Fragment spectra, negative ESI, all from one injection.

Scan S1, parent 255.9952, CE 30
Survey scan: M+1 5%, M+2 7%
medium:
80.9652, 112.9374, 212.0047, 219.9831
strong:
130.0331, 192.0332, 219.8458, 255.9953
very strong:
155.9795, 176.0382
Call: C6H10NO6S2-; most likely C6H11NO6S2 as [M-H]-. No structure assigned. RT 77 s.
Peak assignments: 80.9652 = HO3S- (loss of C6H9NO3S); 112.9374 = HO3S2- (loss of C6H9NO3); 130.0331 = C5H8NOS- (loss of CH2O5S); 155.9795 = C2H6NO3S2- (loss of C4H4O3); 176.0382 = C6H10NO3S- (loss of SO3); 192.0332 = C6H10NO4S- (loss of O2S); 212.0047 = C5H10NO4S2- (loss of CO2); 255.9953 = C6H10NO6S2- (precursor)

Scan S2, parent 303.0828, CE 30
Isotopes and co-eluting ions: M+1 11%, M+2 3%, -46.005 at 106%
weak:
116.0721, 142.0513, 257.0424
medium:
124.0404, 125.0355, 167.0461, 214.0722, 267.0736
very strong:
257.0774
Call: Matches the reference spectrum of 5-Methyluridine. Formula C10H14N2O6, ion [M+HCOO]-, structure Cc1cn(C2OC(CO)C(O)C2O)c(=O)[nH]c1=O. Class: Pyrimidine nucleosides. RT 77 s.
Peak assignments: 124.0404 = C6H6NO2- (loss of C5H9NO6); 125.0355 = C5H5N2O2- from *n1cc(C)c(=O)[nH]c1=O; 167.0461 = C7H7N2O3- (loss of C4H8O5); 214.0722 = C9H12NO5- (loss of C2H3NO3); 257.0774 = C10H13N2O6- (loss of CH2O2)

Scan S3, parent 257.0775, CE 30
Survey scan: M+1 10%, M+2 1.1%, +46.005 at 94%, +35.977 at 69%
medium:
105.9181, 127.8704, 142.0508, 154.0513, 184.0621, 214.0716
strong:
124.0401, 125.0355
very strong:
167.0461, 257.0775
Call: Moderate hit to 5-Methyluridine, O=c1[nH]c(=O)c(C)cn1C1OC(CO)C(O)C1O; C10H14N2O6 as [M-H]-. The formula is firmer than the structure. Class: Nucleosides, nucleotides, and analogues > Pyrimidine nucleosides. May be an in-source fragment of S2. RT 77 s.
Peak assignments: 124.0401 = C6H6NO2- (loss of C4H7NO4); 125.0355 = C5H5N2O2- (loss of C5H8O4); 142.0508 = C6H8NO3- (loss of C4H5NO3); 154.0513 = C7H8NO3- (loss of C3H5NO3); 167.0461 = C7H7N2O3- (loss of C3H6O3); 214.0716 = C9H12NO5- (loss of HNCO); 257.0775 = C10H13N2O6- (precursor)

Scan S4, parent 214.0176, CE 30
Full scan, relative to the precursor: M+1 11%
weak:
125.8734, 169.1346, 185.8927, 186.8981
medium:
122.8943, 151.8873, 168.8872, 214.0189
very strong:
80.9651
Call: C8H8NO4S-; most likely C8H9NO4S as [M-H]-. No structure assigned. RT 78 s.
Peak assignments: 80.9651 = HO3S- (loss of C8H7NO); 214.0189 = C8H8NO4S- (precursor)
Chance of each structure for C8H9NO4S [M-H]-: 0.10 benzamidomethanesulfonic acid, O=C(NCS(=O)(=O)O)c1ccccc1; 0.90 none of these

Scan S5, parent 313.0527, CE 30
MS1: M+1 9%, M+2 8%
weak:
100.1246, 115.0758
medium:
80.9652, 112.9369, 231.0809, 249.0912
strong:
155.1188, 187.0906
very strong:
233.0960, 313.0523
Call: C9H17N2O6S2-; most likely C9H18N2O6S2 as [M-H]-. No structure assigned. Likely class: Carboxylic acids and derivatives. RT 78 s.
Peak assignments: 80.9652 = HO3S-; 112.9369 = HO3S2-; 155.1188 = C8H15N2O- (loss of CH2O5S2); 187.0906 = C8H15N2OS- (loss of CH2O5S); 231.0809 = C9H15N2O3S- (loss of H2O3S); 233.0960 = C9H17N2O3S- (loss of SO3); 249.0912 = C9H17N2O4S- (loss of O2S); 313.0523 = C9H17N2O6S2- (precursor)

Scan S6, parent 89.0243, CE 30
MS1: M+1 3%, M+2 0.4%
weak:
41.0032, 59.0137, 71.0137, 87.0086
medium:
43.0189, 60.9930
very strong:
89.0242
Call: Ion formula C3H5O3-; adduct and structure open. Possibly formed in the source. RT 79 s.
Peak assignments: 41.0032 = C2HO- (loss of CH4O2); 43.0189 = C2H3O- (loss of CH2O2); 59.0137 = C2H3O2- (loss of CH2O); 60.9930 = CHO3- (loss of C2H4); 71.0137 = C3H3O2- (loss of H2O); 89.0242 = C3H5O3- (precursor)

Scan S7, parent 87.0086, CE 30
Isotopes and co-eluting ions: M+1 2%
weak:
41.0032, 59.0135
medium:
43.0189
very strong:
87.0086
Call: Ion formula C3H3O3-; adduct and structure open. RT 79 s.
Peak assignments: 41.0032 = C2HO- (loss of CH2O2); 43.0189 = C2H3O- (loss of CO2); 59.0135 = C2H3O2- (loss of CO); 87.0086 = C3H3O3- (precursor)

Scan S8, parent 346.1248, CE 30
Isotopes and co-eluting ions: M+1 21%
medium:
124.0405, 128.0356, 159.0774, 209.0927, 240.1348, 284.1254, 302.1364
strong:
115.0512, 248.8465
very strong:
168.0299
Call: C13H20N3O8-; most likely C13H21N3O8 as [M-H]-. No structure assigned. RT 79 s.
Peak assignments: 115.0512 = C4H7N2O2-; 124.0405 = C6H6NO2-; 128.0356 = C5H6NO3-; 159.0774 = C6H11N2O3- (loss of C7H9NO5); 168.0299 = C7H6NO4- (loss of C6H14N2O4); 209.0927 = C10H13N2O3- (loss of C3H7NO5); 240.1348 = C11H18N3O3- (loss of C2H2O5); 284.1254 = C12H18N3O5- (loss of CH2O3)
Chance of each structure for C13H21N3O8 [M-H]-: 0.20 CC(=O)NC(C(=O)NC(CC(=O)O)C(=O)NC(C)C(=O)O)C(C)O (in silico); 0.80 none of these

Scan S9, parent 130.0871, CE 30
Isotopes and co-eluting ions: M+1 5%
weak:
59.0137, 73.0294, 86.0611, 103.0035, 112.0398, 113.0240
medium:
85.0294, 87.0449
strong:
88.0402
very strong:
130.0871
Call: Ion formula C6H12NO2-; adduct and structure open. Likely class: Carboxylic acids and derivatives. Possibly formed in the source. RT 80 s.
Peak assignments: 59.0137 = C2H3O2- (loss of C4H9N); 73.0294 = C3H5O2- (loss of C3H7N); 85.0294 = C4H5O2- (loss of C2H7N); 86.0611 = C4H8NO- (loss of C2H4O); 87.0449 = C4H7O2- (loss of C2H5N); 88.0402 = C3H6NO2- (loss of C3H6); 130.0871 = C6H12NO2- (precursor)

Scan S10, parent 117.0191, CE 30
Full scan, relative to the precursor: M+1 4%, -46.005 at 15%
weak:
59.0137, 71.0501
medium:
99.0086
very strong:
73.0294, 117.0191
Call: Ion formula C4H5O4-; adduct and structure open. RT 81 s.
Peak assignments: 73.0294 = C3H5O2- (loss of CO2); 99.0086 = C4H3O3- (loss of H2O); 117.0191 = C4H5O4- (precursor)

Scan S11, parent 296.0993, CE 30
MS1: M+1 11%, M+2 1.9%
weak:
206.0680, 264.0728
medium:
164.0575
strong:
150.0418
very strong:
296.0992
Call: C11H14N5O5-; most likely C11H15N5O5 as [M-H]-. No structure assigned. Likely class: Purine nucleosides. RT 81 s.
Peak assignments: 150.0418 = C5H4N5O- (loss of C6H10O4); 164.0575 = C6H6N5O- (loss of C5H8O4); 206.0680 = C8H8N5O2- (loss of C3H6O3); 296.0992 = C11H14N5O5- (precursor)
Chance of each structure for C11H15N5O5 [M-H]-: 0.30 2-O-Methylguanosine, COC1C(O)C(CO)OC1n1cnc2c(=O)[nH]c(N)nc21; 0.04 COC1C(CO)OC(N2CN=C3C(=O)N=C(N)N=C32)C1O; 0.66 none of these

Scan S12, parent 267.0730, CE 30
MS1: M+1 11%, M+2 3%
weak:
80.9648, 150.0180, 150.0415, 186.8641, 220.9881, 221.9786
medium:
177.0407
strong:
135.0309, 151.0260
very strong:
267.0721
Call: C10H11N4O5-; most likely C10H12N4O5 as [M-H]-. No structure assigned. RT 81 s.
Peak assignments: 135.0309 = C5H3N4O- (loss of C5H8O4); 150.0415 = C4H8NO5- (loss of C6H3N3); 151.0260 = C5H3N4O2- (loss of C5H8O3); 177.0407 = C7H5N4O2- (loss of C3H6O3); 267.0721 = C10H11N4O5- (precursor)
Chance of each structure for C10H12N4O5 [M-H]-: 0.08 O=c1[nH]c(=O)n(C2CC(O)C(CO)O2)c2nc[nH]c12; 0.06 O=c1[nH]c(=O)c2ncn(C3CC(O)C(CO)O3)c2[nH]1; 0.05 O=c1c2ncn(C3CC(O)C(CO)O3)c2ncn1O; 0.03 xanthosine, O=c1nc(O)c2c(ncn2C2CC(O)C(CO)O2)[nH]1; 0.78 none of these

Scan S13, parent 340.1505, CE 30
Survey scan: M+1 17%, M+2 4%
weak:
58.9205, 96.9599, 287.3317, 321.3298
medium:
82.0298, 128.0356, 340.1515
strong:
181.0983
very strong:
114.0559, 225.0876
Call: Ion formula C15H22N3O6-; adduct and structure open. RT 82 s.
Peak assignments: 82.0298 = C4H4NO-; 114.0559 = C5H8NO2-; 128.0356 = C5H6NO3-; 181.0983 = C9H13N2O2- (loss of C6H9NO4); 225.0876 = C10H13N2O4- (loss of C5H9NO2); 340.1515 = C15H22N3O6- (precursor)

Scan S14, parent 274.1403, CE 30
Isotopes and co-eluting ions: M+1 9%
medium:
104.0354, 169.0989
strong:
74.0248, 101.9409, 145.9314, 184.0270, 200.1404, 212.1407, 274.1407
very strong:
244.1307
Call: C11H20N3O5-; most likely C11H21N3O5 as [M-H]-. No structure assigned. RT 83 s.
Peak assignments: 74.0248 = C2H4NO2-; 104.0354 = C3H6NO3- (loss of C8H14N2O2); 169.0989 = C8H13N2O2- (loss of C3H7NO3); 200.1404 = C9H18N3O2- (loss of C2H2O3); 212.1407 = C10H18N3O2- (loss of CH2O3); 244.1307 = C10H18N3O4- (loss of CH2O); 274.1407 = C11H20N3O5- (precursor)

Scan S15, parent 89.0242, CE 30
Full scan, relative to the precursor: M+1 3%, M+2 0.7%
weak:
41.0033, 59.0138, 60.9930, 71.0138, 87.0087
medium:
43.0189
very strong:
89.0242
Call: Ion formula C3H5O3-; adduct and structure open. Possibly formed in the source. RT 83 s.
Peak assignments: 41.0033 = C2HO- (loss of CH4O2); 43.0189 = C2H3O- (loss of CH2O2); 59.0138 = C2H3O2- (loss of CH2O); 60.9930 = CHO3- (loss of C2H4); 71.0138 = C3H3O2- (loss of H2O); 89.0242 = C3H5O3- (precursor)

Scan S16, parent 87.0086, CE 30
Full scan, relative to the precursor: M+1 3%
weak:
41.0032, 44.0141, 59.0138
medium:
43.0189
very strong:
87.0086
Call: Ion formula C3H3O3-; adduct and structure open. RT 84 s.
Peak assignments: 41.0032 = C2HO- (loss of CH2O2); 43.0189 = C2H3O- (loss of CO2); 59.0138 = C2H3O2- (loss of CO); 87.0086 = C3H3O3- (precursor)

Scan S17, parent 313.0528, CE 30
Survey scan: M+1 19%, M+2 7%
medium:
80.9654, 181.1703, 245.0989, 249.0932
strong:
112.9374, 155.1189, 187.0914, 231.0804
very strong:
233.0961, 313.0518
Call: C9H17N2O6S2-; most likely C9H18N2O6S2 as [M-H]-. No structure assigned. Likely class: Carboxylic acids and derivatives. RT 84 s.
Peak assignments: 80.9654 = HO3S-; 112.9374 = HO3S2-; 155.1189 = C8H15N2O- (loss of CH2O5S2); 187.0914 = C8H15N2OS- (loss of CH2O5S); 231.0804 = C9H15N2O3S- (loss of H2O3S); 233.0961 = C9H17N2O3S- (loss of SO3); 313.0518 = C9H17N2O6S2- (precursor)

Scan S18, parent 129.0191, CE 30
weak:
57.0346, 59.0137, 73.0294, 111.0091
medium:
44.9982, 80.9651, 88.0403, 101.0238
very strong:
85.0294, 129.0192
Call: C5H5O4-; most likely C5H6O4 as [M-H]-. No structure assigned. RT 85 s.
Peak assignments: 44.9982 = CHO2- (loss of C4H4O2); 57.0346 = C3H5O- (loss of C2O3); 59.0137 = C2H3O2- (loss of C3H2O2); 85.0294 = C4H5O2- (loss of CO2); 101.0238 = C4H5O3- (loss of CO); 129.0192 = C5H5O4- (precursor)
Chance of each structure for C5H6O4 [M-H]-: 0.33 Citraconic acid, CC(=CC(=O)O)C(=O)O; 0.07 2-methyl-3,4-dioxobutanoic acid, CC(C(=O)O)C(=O)C=O; 0.04 O=C1CCC(C(=O)O)O1; 0.04 2,5-dioxopentanoic acid, O=CCCC(=O)C(=O)O; 0.52 none of these

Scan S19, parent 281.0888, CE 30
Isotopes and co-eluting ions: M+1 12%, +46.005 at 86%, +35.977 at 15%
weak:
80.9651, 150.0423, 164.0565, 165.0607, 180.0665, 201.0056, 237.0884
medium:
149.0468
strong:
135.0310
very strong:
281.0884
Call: C11H13N4O5-; most likely C11H14N4O5 as [M-H]-. No structure assigned. RT 85 s.
Peak assignments: 135.0310 = C5H3N4O- (loss of C6H10O4); 149.0468 = C6H5N4O- (loss of C5H8O4); 150.0423 = C7H6N2O2-•; 164.0565 = C5H10NO5- (loss of C6H3N3); 180.0665 = C9H10NO3- (loss of C2H3N3O2); 281.0884 = C11H13N4O5- (precursor)

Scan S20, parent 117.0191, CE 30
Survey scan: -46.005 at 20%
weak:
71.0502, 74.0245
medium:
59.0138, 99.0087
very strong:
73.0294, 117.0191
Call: Ion formula C4H5O4-; adduct and structure open. RT 85 s.
Peak assignments: 59.0138 = C2H3O2- (loss of C2H2O2); 73.0294 = C3H5O2- (loss of CO2); 99.0087 = C4H3O3- (loss of H2O); 117.0191 = C4H5O4- (precursor)

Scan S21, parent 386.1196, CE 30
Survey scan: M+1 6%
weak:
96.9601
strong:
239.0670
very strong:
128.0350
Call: Ion formula C15H20N3O9-; adduct and structure open. RT 86 s.
Peak assignments: 128.0350 = C5H6NO3-; 239.0670 = C10H11N2O5- (loss of C5H9NO4)

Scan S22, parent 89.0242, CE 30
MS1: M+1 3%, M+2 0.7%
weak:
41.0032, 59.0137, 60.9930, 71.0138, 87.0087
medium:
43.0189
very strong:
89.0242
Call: Ion formula C3H5O3-; adduct and structure open. Possibly formed in the source. RT 87 s.
Peak assignments: 41.0032 = C2HO- (loss of CH4O2); 43.0189 = C2H3O- (loss of CH2O2); 59.0137 = C2H3O2- (loss of CH2O); 60.9930 = CHO3- (loss of C2H4); 71.0138 = C3H3O2- (loss of H2O); 89.0242 = C3H5O3- (precursor)

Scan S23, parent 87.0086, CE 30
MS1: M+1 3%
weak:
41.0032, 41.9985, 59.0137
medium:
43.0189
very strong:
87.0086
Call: Ion formula C3H3O3-; adduct and structure open. RT 88 s.
Peak assignments: 41.0032 = C2HO- (loss of CH2O2); 43.0189 = C2H3O- (loss of CO2); 59.0137 = C2H3O2- (loss of CO); 87.0086 = C3H3O3- (precursor)

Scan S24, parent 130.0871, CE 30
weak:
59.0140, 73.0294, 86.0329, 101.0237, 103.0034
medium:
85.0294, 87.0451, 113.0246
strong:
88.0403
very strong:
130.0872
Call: Ion formula C6H12NO2-; adduct and structure open. Likely class: Carboxylic acids and derivatives. Possibly formed in the source. RT 88 s.
Peak assignments: 59.0140 = C2H3O2- (loss of C4H9N); 73.0294 = C3H5O2- (loss of C3H7N); 85.0294 = C4H5O2- (loss of C2H7N); 87.0451 = C4H7O2- (loss of C2H5N); 88.0403 = C3H6NO2- (loss of C3H6); 130.0872 = C6H12NO2- (precursor)

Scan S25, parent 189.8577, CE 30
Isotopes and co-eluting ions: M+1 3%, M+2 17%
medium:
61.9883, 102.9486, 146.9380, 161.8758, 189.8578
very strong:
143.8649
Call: No confident match or formula. RT 88 s.

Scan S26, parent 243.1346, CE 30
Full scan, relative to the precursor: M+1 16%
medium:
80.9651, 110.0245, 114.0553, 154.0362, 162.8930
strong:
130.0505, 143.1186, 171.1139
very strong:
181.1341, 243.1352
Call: C11H19N2O4-; most likely C11H20N2O4 as [M-H]-. No structure assigned. Likely class: Carboxylic acids and derivatives. RT 89 s.
Peak assignments: 110.0245 = C5H4NO2- (loss of C6H15NO2); 114.0553 = C5H8NO2- (loss of C6H11NO2); 130.0505 = C5H8NO3- (loss of C6H11NO); 143.1186 = C7H15N2O- (loss of C4H4O3); 171.1139 = C8H15N2O2- (loss of C3H4O2); 181.1341 = C10H17N2O- (loss of CH2O3); 243.1352 = C11H19N2O4- (precursor)
Chance of each structure for C11H20N2O4 [M-H]-: 0.30 CC(C)CC(N)C(=O)N1CC(O)CC1C(=O)O; 0.24 isoleucyl-hydroxyproline, CCC(C)C(N)C(=O)N1CC(O)CC1C(=O)O; 0.46 none of these

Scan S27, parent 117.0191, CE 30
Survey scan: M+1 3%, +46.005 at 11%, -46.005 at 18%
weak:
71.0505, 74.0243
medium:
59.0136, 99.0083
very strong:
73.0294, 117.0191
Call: Ion formula C4H5O4-; adduct and structure open. RT 90 s.
Peak assignments: 59.0136 = C2H3O2- (loss of C2H2O2); 73.0294 = C3H5O2- (loss of CO2); 99.0083 = C4H3O3- (loss of H2O); 117.0191 = C4H5O4- (precursor)

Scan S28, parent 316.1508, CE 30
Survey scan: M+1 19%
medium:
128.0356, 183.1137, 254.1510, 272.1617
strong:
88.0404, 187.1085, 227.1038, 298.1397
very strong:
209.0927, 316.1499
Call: C13H22N3O6-; most likely C13H23N3O6 as [M-H]-. No structure assigned. RT 90 s.
Peak assignments: 88.0404 = C3H6NO2-; 128.0356 = C5H6NO3- (loss of C8H16N2O3); 183.1137 = C9H15N2O2- (loss of C4H7NO4); 187.1085 = C8H15N2O3- (loss of C5H7NO3); 209.0927 = C10H13N2O3- (loss of C3H9NO3); 227.1038 = C10H15N2O4- (loss of C3H7NO2); 254.1510 = C12H20N3O3- (loss of CH2O3); 272.1617 = C12H22N3O4- (loss of CO2); 298.1397 = C13H20N3O5- (loss of H2O); 316.1499 = C13H22N3O6- (precursor)
Chance of each structure for C13H23N3O6 [M-H]-: 0.34 Glu-Val-Ala, CC(NC(=O)C(NC(=O)C(N)CCC(=O)O)C(C)C)C(=O)O; 0.66 none of these

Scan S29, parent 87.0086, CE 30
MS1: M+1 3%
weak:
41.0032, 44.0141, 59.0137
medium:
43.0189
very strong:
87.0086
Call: Ion formula C3H3O3-; adduct and structure open. RT 92 s.
Peak assignments: 41.0032 = C2HO- (loss of CH2O2); 43.0189 = C2H3O- (loss of CO2); 59.0137 = C2H3O2- (loss of CO); 87.0086 = C3H3O3- (precursor)

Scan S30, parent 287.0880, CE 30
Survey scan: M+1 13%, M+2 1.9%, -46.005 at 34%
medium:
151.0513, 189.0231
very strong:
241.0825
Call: Ion formula C11H15N2O7-; adduct and structure open. Likely class: Pyrimidine nucleosides. RT 93 s.
Peak assignments: 151.0513 = C7H7N2O2- (loss of C4H8O5); 241.0825 = C10H13N2O5- (loss of CH2O2)

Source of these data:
Source: Mus musculus
Mass spectrometer: Thermo Orbitrap Exploris 120
Treatment: saline control (gavage)
Material: ileal contents
Dose: 0 mg/kg
Extract: 80% methanol-water
Strain: C57BL/6J
Time: 8 weeks
Title: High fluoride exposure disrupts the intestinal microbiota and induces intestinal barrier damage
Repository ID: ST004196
